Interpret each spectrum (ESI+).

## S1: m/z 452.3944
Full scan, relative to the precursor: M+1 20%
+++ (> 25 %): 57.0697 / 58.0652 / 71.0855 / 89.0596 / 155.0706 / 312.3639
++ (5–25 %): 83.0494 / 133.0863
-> Ion formula C24H54NO6+; adduct and structure open. Likely class: Organooxygen compounds. Retention time: 44 s. CE 50.
Peak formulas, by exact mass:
155.0706 C8H11O3+
83.0494 C5H7O+
71.0855 C5H11+
57.0697 C4H9+

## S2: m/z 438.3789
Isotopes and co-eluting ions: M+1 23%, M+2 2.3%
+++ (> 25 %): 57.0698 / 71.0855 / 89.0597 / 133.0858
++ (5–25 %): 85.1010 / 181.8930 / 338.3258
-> Ion C23H52NO6+, likely [M+NH4]+ of C23H48O6; structure open. Likely class: Organooxygen compounds. Retention time: 43 s. CE 50.
Peak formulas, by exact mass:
85.1010 C6H13+
71.0855 C5H11+
57.0698 C4H9+
Candidates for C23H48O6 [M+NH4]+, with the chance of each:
2-[2-[2-[2-(2-tridecoxyethoxy)ethoxy]ethoxy]ethoxy]ethanol, CCCCCCCCCCCCCOCCOCCOCCOCCOCCO (28%)
none of these (72%)

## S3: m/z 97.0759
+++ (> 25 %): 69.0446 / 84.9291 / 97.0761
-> Ion formula C5H9N2+; adduct and structure open. This ion alone may not settle the call. Retention time: 24 s. CE 50.
Peak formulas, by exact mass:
97.0761 C5H9N2+ precursor
69.0446 C3H5N2+ (loss of C2H4)

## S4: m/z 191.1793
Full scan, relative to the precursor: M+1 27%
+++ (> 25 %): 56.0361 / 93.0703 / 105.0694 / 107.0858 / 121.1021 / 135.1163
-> Ion formula C14H23+; adduct and structure open. Retention time: 46 s. CE 50.
Peak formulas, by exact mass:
135.1163 C10H15+ (loss of C4H8)
121.1021 C9H13+ (loss of C5H10)
107.0858 C8H11+ (loss of C6H12)
105.0694 C8H9+ (loss of C6H14)
93.0703 C7H9+ (loss of C7H14)

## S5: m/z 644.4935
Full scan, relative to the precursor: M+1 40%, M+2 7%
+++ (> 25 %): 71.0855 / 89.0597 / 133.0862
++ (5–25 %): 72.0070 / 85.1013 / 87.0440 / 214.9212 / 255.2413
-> Ion C32H70NO11+, likely [M+NH4]+ of C32H66O11; structure open. Likely class: Organooxygen compounds. Retention time: 44 s. CE 50.
Peak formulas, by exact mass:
133.0862 C6H13O3+
89.0597 C4H9O2+
87.0440 C4H7O2+
85.1013 C6H13+
71.0855 C5H11+
Candidates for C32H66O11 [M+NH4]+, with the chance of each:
CCCCCCCCCCCCOCCOCCOCCOCCOCCOCCOCCOCCOCCOCCO (53%)
none of these (47%)

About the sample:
Mass spectrometer: Thermo Orbitrap Exploris 240
Run type: blank
Sample metadata: material: Bacterial cells
Project: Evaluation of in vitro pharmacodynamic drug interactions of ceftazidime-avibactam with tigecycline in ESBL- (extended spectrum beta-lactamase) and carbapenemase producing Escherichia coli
